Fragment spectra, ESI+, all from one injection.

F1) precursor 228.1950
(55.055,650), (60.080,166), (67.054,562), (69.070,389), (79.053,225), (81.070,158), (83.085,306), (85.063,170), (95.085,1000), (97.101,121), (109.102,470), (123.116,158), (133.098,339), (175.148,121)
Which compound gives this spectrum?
Likely formula C13H25NO2 ([M+H]+, ion C13H26NO2+). Class: Fatty Acyls. Retention 4860 s.
Peak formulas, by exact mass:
  175.148: C13H19+ loss of 2 H2O + NH3
  123.116: C9H15+
  109.102: C8H13+
  97.101: C7H13+
  95.085: C7H11+
  83.085: C6H11+
  81.070: C6H9+
  79.053: C6H7+
  69.070: C5H9+
  67.054: C5H7+
  60.080: C3H10N+
  55.055: C4H7+

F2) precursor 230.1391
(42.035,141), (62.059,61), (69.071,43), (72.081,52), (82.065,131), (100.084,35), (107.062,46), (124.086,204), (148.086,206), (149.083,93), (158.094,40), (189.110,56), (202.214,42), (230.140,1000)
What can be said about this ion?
Ion formula C12H16N5+; adduct and structure open. Class: Diazines. Retention 4840 s.
Peak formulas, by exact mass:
  230.140: precursor
  148.086: C8H10N3+ loss of C4H6N2
  124.086: C6H10N3+
  82.065: C5H8N+
  72.081: C4H10N+
  69.071: C5H9+
  42.035: C2H4N+

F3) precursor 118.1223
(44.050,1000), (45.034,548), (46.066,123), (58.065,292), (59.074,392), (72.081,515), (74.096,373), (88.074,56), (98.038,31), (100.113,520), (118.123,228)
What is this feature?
Neutral formula C6H15NO ([M+H]+); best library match N,N-Diethylethanolamine, SMILES N(CC)(CC)CCO. Retention 4867 s.
Peak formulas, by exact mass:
  118.123: precursor
  100.113: C6H14N+ loss of H2O
  74.096: C4H12N+ loss of C2H4O
  72.081: C4H10N+ loss of C2H6O
  58.065: C3H8N+ loss of C3H8O
  46.066: C2H8N+ loss of C4H8O
  44.050: C2H6N+ loss of C4H10O

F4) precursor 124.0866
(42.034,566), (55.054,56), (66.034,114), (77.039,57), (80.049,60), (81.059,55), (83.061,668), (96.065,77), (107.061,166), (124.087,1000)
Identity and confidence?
Ion formula C6H10N3+; adduct and structure open. Retention 4856 s.
Peak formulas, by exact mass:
  124.087: precursor
  107.061: C6H7N2+ loss of NH3
  83.061: C4H7N2+ loss of C2H3N
  80.049: C5H6N+ loss of CH4N2
  66.034: C4H4N+ loss of C2H6N2
  55.054: C4H7+ loss of C2H3N3
  42.034: C2H4N+ loss of C4H6N2

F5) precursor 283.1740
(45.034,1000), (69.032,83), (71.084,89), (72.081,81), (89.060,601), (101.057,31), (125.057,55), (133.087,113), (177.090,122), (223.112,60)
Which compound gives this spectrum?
C12H26O7, seen as [M+H]+; assigned to Hexaethylene glycol, OCCOCCOCCOCCOCCOCCO. Class: Organooxygen compounds. Retention 4842 s.
Structure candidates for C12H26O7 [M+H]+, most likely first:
  Hexaethylene glycol, OCCOCCOCCOCCOCCOCCO, p=0.94
  none of these, p=0.06
Peak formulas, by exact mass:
  133.087: C6H13O3+
  89.060: C4H9O2+
  69.032: C4H5O+
  45.034: C2H5O+

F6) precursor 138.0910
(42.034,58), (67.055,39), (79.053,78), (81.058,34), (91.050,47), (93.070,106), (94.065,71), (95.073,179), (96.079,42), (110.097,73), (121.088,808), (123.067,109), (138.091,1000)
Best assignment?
Ion formula C8H12NO+; adduct and structure open. Retention 4826 s.
Structure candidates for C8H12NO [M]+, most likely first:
  1-hydroxy-2,3,6-trimethylpyridin-1-ium, Cc1ccc(C)[n+](O)c1C, p=0.08
  1-hydroxy-3,4,5-trimethylpyridin-1-ium, Cc1c[n+](O)cc(C)c1C, p=0.07
  1-hydroxy-2,4,5-trimethylpyridin-1-ium, Cc1cc(C)[n+](O)cc1C, p=0.06
  1-hydroxy-2,4,6-trimethylpyridin-1-ium, Cc1cc(C)[n+](O)c(C)c1, p=0.06
  1-hydroxy-2,3,4-trimethylpyridin-1-ium, Cc1cc[n+](O)c(C)c1C, p=0.05
  none of these, p=0.68
Peak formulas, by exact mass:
  138.091: precursor
  123.067: C7H9NO+•
  121.088: C8H11N+•
  110.097: C7H12N+ loss of CO
  94.065: C6H8N+ loss of C2H4O
  93.070: C7H9+ loss of CH3NO
  79.053: C6H7+ loss of C2H5NO
  67.055: C5H7+ loss of C3H5NO
  42.034: C2H4N+ loss of C6H8O

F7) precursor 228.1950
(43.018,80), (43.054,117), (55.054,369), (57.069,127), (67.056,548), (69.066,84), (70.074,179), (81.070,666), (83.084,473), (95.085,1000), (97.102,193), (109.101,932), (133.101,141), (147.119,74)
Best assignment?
Ion formula C13H26NO2+; adduct and structure open. Retention 4858 s.
Peak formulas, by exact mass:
  133.101: C10H13+ loss of C3H13NO2
  109.101: C8H13+
  97.102: C7H13+
  95.085: C7H11+
  81.070: C6H9+
  57.069: C4H9+
  55.054: C4H7+
  43.054: C3H7+
  43.018: C2H3O+

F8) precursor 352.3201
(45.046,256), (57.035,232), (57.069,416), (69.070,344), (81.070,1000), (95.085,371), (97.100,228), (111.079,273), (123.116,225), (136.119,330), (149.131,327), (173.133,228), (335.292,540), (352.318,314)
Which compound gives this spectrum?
Ion formula C22H42NO2+; adduct and structure open. Retention 4872 s.
Peak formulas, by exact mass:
  352.318: precursor
  335.292: C22H39O2+ loss of NH3
  173.133: C13H17+
  123.116: C9H15+
  111.079: C7H11O+
  95.085: C7H11+
  81.070: C6H9+
  69.070: C5H9+
  57.069: C4H9+

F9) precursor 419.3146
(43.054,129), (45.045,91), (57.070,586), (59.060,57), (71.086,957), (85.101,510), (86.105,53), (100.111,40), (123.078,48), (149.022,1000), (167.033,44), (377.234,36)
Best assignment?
C26H42O4, seen as [M+H]+. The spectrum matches Bis(3,5,5-trimethylhexyl) phthalate, CC(CCOC(=O)c1ccccc1C(=O)OCCC(C)CC(C)(C)C)CC(C)(C)C (MSI level 2). The spectrum does not separate it from Maxacalcitol (C=C1C(=CC=C2CCCC3(C)C2CCC3C(C)OCCC(C)(C)O)CC(O)CC1O). Retention 4829 s.
Peak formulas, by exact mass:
  85.101: C6H13+
  71.086: C5H11+
  57.070: C4H9+
  43.054: C3H7+

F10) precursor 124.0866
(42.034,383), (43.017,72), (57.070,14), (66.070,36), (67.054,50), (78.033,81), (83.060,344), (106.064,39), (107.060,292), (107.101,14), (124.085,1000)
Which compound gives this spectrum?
Ion formula C6H10N3+; adduct and structure open. Retention 4823 s.
Peak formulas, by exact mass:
  124.085: precursor
  107.060: C6H7N2+ loss of NH3
  83.060: C4H7N2+ loss of C2H3N
  78.033: C5H4N+ loss of CH6N2
  67.054: C5H7+ loss of CH3N3
  42.034: C2H4N+ loss of C4H6N2

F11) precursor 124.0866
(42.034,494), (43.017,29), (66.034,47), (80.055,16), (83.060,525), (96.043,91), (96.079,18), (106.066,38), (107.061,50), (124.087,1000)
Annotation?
Ion formula C6H10N3+; adduct and structure open. Retention 4891 s.
Peak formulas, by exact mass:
  124.087: precursor
  107.061: C6H7N2+ loss of NH3
  83.060: C4H7N2+ loss of C2H3N
  66.034: C4H4N+ loss of C2H6N2
  42.034: C2H4N+ loss of C4H6N2

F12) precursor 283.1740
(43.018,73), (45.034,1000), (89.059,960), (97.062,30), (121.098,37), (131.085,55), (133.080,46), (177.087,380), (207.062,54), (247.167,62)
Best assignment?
C12H26O7, seen as [M+H]+; assigned to Hexaethylene glycol, OCCOCCOCCOCCOCCOCCO. Class: Organooxygen compounds. Retention 4846 s.
Structure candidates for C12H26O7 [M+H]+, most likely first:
  Hexaethylene glycol, OCCOCCOCCOCCOCCOCCO, p=0.95
  none of these, p=0.05
Peak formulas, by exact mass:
  131.085: C10H11+
  89.059: C4H9O2+
  45.034: C2H5O+
  43.018: C2H3O+

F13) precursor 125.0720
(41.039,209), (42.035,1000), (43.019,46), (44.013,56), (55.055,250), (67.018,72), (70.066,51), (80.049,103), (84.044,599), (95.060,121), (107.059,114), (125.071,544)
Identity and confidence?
Ion formula C6H9N2O+; adduct and structure open. Retention 4882 s.
Peak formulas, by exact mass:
  125.071: precursor
  95.060: C5H7N2+ loss of CH2O
  84.044: C4H6NO+ loss of C2H3N
  80.049: C5H6N+ loss of CH3NO
  70.066: C4H8N+ loss of C2HNO
  67.018: C4H3O+ loss of C2H6N2
  55.055: C4H7+ loss of C2H2N2O
  44.013: CH2NO+ loss of C5H7N
  42.035: C2H4N+ loss of C4H5NO
  41.039: C3H5+ loss of C3H4N2O

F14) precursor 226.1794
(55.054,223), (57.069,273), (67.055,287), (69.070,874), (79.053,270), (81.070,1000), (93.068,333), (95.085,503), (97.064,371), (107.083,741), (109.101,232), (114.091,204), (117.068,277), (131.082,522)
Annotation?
Ion formula C13H24NO2+; adduct and structure open. Retention 4832 s.
Peak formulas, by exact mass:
  114.091: C6H12NO+
  109.101: C8H13+
  97.064: C6H9O+
  95.085: C7H11+
  81.070: C6H9+
  79.053: C6H7+
  69.070: C5H9+
  67.055: C5H7+
  57.069: C4H9+
  55.054: C4H7+

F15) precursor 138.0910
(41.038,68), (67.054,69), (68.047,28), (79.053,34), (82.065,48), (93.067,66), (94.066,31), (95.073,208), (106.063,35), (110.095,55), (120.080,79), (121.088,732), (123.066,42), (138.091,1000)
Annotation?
Likely formula C8H11NO ([M+H]+, ion C8H12NO+). Retention 4824 s.
Structure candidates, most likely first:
  2,4,6-Trimethylpyridine 1-oxide, Cc1cc(C)[n+]([O-])c(C)c1 as [M+H]+, p=0.25
  1-hydroxy-2,4,5-trimethylpyridin-1-ium, Cc1cc(C)[n+](O)cc1C as [M]+, p=0.13
  1-hydroxy-2,3,6-trimethylpyridin-1-ium, Cc1ccc(C)[n+](O)c1C as [M]+, p=0.09
  1-hydroxy-2,3,4-trimethylpyridin-1-ium, Cc1cc[n+](O)c(C)c1C as [M]+, p=0.07
  2,3,5-trimethyl-1-oxidopyridin-1-ium, Cc1cc(C)c(C)[n+]([O-])c1 as [M+H]+, p=0.04
  none of these, p=0.42
Peak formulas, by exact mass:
  138.091: precursor
  121.088: C8H11N+•
  120.080: C8H10N+ loss of H2O
  110.095: C7H12N+ loss of CO
  82.065: C5H8N+ loss of C3H4O
  79.053: C6H7+ loss of C2H5NO
  67.054: C5H7+ loss of C3H5NO
  41.038: C3H5+ loss of C5H7NO

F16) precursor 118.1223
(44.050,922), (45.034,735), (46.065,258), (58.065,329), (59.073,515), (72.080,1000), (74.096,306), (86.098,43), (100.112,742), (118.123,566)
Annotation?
[M+H]+ of N,N-Diethylethanolamine (C6H15NO); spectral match. CCN(CC)CCO. Retention 4869 s.
Peak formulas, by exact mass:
  118.123: precursor
  100.112: C6H14N+ loss of H2O
  74.096: C4H12N+ loss of C2H4O
  72.080: C4H10N+ loss of C2H6O
  58.065: C3H8N+ loss of C3H8O
  46.065: C2H8N+ loss of C4H8O
  45.034: C2H5O+ loss of C4H11N
  44.050: C2H6N+ loss of C4H10O

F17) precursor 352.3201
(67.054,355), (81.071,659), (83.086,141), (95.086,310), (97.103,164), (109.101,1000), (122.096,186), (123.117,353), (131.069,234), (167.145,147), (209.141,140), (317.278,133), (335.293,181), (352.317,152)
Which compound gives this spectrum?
Ion formula C22H42NO2+; adduct and structure open. Retention 4837 s.
Peak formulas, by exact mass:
  352.317: precursor
  335.293: C22H39O2+ loss of NH3
  123.117: C9H15+
  122.096: C8H12N+
  109.101: C8H13+
  95.086: C7H11+
  83.086: C6H11+
  67.054: C5H7+

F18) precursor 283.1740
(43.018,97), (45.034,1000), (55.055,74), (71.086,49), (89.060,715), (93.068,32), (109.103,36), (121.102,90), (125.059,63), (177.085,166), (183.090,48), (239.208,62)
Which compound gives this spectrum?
C12H26O7, seen as [M+H]+; assigned to Hexaethylene glycol, OCCOCCOCCOCCOCCOCCO. Class: Organooxygen compounds. Retention 4878 s.
Structure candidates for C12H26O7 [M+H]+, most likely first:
  Hexaethylene glycol, OCCOCCOCCOCCOCCOCCO, p=0.93
  none of these, p=0.07
Peak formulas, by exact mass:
  125.059: C7H9O2+
  121.102: C9H13+
  89.060: C4H9O2+
  71.086: C5H11+
  45.034: C2H5O+
  43.018: C2H3O+

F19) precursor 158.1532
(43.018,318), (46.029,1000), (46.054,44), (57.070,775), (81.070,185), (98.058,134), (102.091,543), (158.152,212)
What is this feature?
Likely formula C9H19NO ([M+H]+, ion C9H20NO+). Retention 4842 s.
Peak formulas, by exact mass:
  102.091: C5H12NO+ loss of C4H8
  81.070: C6H9+ loss of C3H11NO
  57.070: C4H9+
  46.029: CH4NO+
  43.018: C2H3O+

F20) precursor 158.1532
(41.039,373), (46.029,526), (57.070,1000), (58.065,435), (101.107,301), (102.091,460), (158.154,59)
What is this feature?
Likely formula C9H19NO ([M+H]+, ion C9H20NO+). Retention 4877 s.
Peak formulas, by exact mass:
  158.154: precursor
  102.091: C5H12NO+ loss of C4H8
  58.065: C3H8N+
  57.070: C4H9+
  46.029: CH4NO+
  41.039: C3H5+

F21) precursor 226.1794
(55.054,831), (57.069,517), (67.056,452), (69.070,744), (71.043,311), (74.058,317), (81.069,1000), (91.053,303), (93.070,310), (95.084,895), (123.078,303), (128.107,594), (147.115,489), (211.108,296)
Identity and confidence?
Ion formula C13H24NO2+; adduct and structure open. Retention 4865 s.
Peak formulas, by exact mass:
  128.107: C7H14NO+ loss of C6H10O
  95.084: C7H11+
  93.070: C7H9+
  91.053: C7H7+
  81.069: C6H9+
  69.070: C5H9+
  57.069: C4H9+
  55.054: C4H7+

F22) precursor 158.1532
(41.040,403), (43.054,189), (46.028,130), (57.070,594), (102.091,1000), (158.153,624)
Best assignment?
Likely formula C9H19NO ([M+H]+, ion C9H20NO+). Class: Carboxylic acids and derivatives. Retention 4836 s.
Peak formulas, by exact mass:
  158.153: precursor
  102.091: C5H12NO+ loss of C4H8
  57.070: C4H9+
  46.028: CH4NO+
  43.054: C3H7+

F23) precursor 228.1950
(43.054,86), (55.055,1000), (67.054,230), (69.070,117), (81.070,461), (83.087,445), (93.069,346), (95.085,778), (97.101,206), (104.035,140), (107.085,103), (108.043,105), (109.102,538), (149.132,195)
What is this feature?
Ion formula C13H26NO2+; adduct and structure open. Retention 4825 s.
Peak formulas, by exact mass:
  149.132: C11H17+ loss of C2H9NO2
  107.085: C8H11+
  97.101: C7H13+
  95.085: C7H11+
  93.069: C7H9+
  81.070: C6H9+
  69.070: C5H9+
  67.054: C5H7+
  55.055: C4H7+
  43.054: C3H7+

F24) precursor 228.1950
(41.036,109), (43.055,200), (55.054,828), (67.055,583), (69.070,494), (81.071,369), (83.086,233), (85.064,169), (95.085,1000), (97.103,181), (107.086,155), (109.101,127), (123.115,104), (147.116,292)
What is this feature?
Ion formula C13H26NO2+; adduct and structure open. Class: Fatty Acyls. Retention 4823 s.
Peak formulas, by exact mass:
  147.116: C11H15+ loss of C2H11NO2
  109.101: C8H13+
  107.086: C8H11+
  95.085: C7H11+
  85.064: C5H9O+
  83.086: C6H11+
  81.071: C6H9+
  69.070: C5H9+
  67.055: C5H7+
  55.054: C4H7+
  43.055: C3H7+

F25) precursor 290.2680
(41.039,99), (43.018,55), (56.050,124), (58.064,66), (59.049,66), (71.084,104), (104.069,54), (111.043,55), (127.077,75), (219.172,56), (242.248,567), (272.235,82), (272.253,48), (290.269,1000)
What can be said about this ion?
Ion formula C16H36NO3+; adduct and structure open. Retention 4892 s.
Peak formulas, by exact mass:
  290.269: precursor
  242.248: C15H32NO+ loss of CH4O2
  59.049: C3H7O+
  58.064: C3H8N+
  56.050: C3H6N+
  43.018: C2H3O+
  41.039: C3H5+

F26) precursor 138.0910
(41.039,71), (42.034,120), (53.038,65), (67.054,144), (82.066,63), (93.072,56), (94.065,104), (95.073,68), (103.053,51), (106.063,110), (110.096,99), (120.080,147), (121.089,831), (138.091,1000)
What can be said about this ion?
Likely formula C8H11NO ([M+H]+, ion C8H12NO+). Retention 4857 s.
Structure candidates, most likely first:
  1-hydroxy-2,3,6-trimethylpyridin-1-ium, Cc1ccc(C)[n+](O)c1C as [M]+, p=0.13
  1-hydroxy-3,4,5-trimethylpyridin-1-ium, Cc1c[n+](O)cc(C)c1C as [M]+, p=0.08
  1-hydroxy-2,3,4-trimethylpyridin-1-ium, Cc1cc[n+](O)c(C)c1C as [M]+, p=0.05
  2,4,5-trimethyl-1-oxidopyridin-1-ium, Cc1cc(C)[n+]([O-])cc1C as [M+H]+, p=0.04
  2,4,6-Trimethylpyridine 1-oxide, Cc1cc(C)[n+]([O-])c(C)c1 as [M+H]+, p=0.03
  none of these, p=0.67
Peak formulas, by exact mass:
  138.091: precursor
  121.089: C8H11N+•
  120.080: C8H10N+ loss of H2O
  110.096: C7H12N+ loss of CO
  94.065: C6H8N+ loss of C2H4O
  82.066: C5H8N+ loss of C3H4O
  67.054: C5H7+ loss of C3H5NO
  53.038: C4H5+ loss of C4H7NO
  42.034: C2H4N+ loss of C6H8O
  41.039: C3H5+ loss of C5H7NO

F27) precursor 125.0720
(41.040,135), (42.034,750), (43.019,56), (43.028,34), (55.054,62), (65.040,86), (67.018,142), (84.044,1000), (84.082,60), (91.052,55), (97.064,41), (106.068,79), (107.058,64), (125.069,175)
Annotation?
Ion formula C6H9N2O+; adduct and structure open. Retention 4848 s.
Peak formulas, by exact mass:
  84.044: C4H6NO+ loss of C2H3N
  67.018: C4H3O+ loss of C2H6N2
  55.054: C4H7+ loss of C2H2N2O
  42.034: C2H4N+ loss of C4H5NO

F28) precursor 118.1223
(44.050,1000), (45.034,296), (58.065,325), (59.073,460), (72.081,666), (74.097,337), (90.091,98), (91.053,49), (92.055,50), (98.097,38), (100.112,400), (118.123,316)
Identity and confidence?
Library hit: N,N-Diethylethanolamine; C6H15NO; [M+H]+; CCN(CC)CCO. Retention 4834 s.
Peak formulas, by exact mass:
  118.123: precursor
  100.112: C6H14N+ loss of H2O
  74.097: C4H12N+ loss of C2H4O
  72.081: C4H10N+ loss of C2H6O
  58.065: C3H8N+ loss of C3H8O
  45.034: C2H5O+ loss of C4H11N
  44.050: C2H6N+ loss of C4H10O

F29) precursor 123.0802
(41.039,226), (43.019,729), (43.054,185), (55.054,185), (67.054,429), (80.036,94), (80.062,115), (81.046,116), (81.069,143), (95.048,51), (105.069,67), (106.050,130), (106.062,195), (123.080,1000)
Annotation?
Ion formula C8H11O+; adduct and structure open. Retention 4866 s.
Peak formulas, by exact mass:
  123.080: precursor
  105.069: C8H9+ loss of H2O
  95.048: C6H7O+ loss of C2H4
  81.069: C6H9+ loss of C2H2O
  67.054: C5H7+ loss of C3H4O
  55.054: C4H7+ loss of C4H4O
  43.054: C3H7+ loss of C5H4O
  43.019: C2H3O+ loss of C6H8
  41.039: C3H5+ loss of C5H6O

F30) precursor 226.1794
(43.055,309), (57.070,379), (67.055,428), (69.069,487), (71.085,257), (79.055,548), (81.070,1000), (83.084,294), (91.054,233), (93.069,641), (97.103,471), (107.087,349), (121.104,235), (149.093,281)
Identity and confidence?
Ion formula C13H24NO2+; adduct and structure open. Retention 4865 s.
Peak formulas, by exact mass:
  91.054: C7H7+
  81.070: C6H9+
  79.055: C6H7+
  71.085: C5H11+
  69.069: C5H9+
  67.055: C5H7+
  57.070: C4H9+
  43.055: C3H7+

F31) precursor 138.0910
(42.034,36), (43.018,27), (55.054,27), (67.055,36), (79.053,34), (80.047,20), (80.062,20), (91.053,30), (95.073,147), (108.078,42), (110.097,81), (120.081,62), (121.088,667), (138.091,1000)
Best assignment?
Likely formula C8H11NO ([M+H]+, ion C8H12NO+). Retention 4890 s.
Structure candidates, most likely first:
  2,4,6-Trimethylpyridine 1-oxide, Cc1cc(C)[n+]([O-])c(C)c1 as [M+H]+, p=0.25
  1-hydroxy-2,4,5-trimethylpyridin-1-ium, Cc1cc(C)[n+](O)cc1C as [M]+, p=0.13
  1-hydroxy-2,3,6-trimethylpyridin-1-ium, Cc1ccc(C)[n+](O)c1C as [M]+, p=0.09
  1-hydroxy-2,3,4-trimethylpyridin-1-ium, Cc1cc[n+](O)c(C)c1C as [M]+, p=0.07
  2,3,5-trimethyl-1-oxidopyridin-1-ium, Cc1cc(C)c(C)[n+]([O-])c1 as [M+H]+, p=0.04
  none of these, p=0.42
Peak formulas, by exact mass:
  138.091: precursor
  121.088: C8H11N+•
  120.081: C8H10N+ loss of H2O
  91.053: C7H7+ loss of CH5NO
  79.053: C6H7+ loss of C2H5NO
  43.018: C2H3O+ loss of C6H9N
  42.034: C2H4N+ loss of C6H8O

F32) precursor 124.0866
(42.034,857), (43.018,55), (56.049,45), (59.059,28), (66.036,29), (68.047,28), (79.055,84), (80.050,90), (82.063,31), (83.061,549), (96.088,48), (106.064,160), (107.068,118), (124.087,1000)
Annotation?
Ion formula C6H10N3+; adduct and structure open. Retention 4858 s.
Peak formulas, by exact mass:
  124.087: precursor
  83.061: C4H7N2+ loss of C2H3N
  80.050: C5H6N+ loss of CH4N2
  56.049: C3H6N+ loss of C3H4N2
  42.034: C2H4N+ loss of C4H6N2

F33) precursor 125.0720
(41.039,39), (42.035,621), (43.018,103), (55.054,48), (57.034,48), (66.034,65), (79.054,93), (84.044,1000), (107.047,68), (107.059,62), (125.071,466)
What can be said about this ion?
Ion formula C6H9N2O+; adduct and structure open. Retention 4846 s.
Peak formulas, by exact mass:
  125.071: precursor
  107.059: C6H7N2+ loss of H2O
  84.044: C4H6NO+ loss of C2H3N
  66.034: C4H4N+ loss of C2H5NO
  57.034: C3H5O+ loss of C3H4N2
  55.054: C4H7+ loss of C2H2N2O
  43.018: C2H3O+ loss of C4H6N2
  42.035: C2H4N+ loss of C4H5NO

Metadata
Organism or sample type: Homo sapiens
MS platform: 6545 Q-TOF LC/MS
Dataset: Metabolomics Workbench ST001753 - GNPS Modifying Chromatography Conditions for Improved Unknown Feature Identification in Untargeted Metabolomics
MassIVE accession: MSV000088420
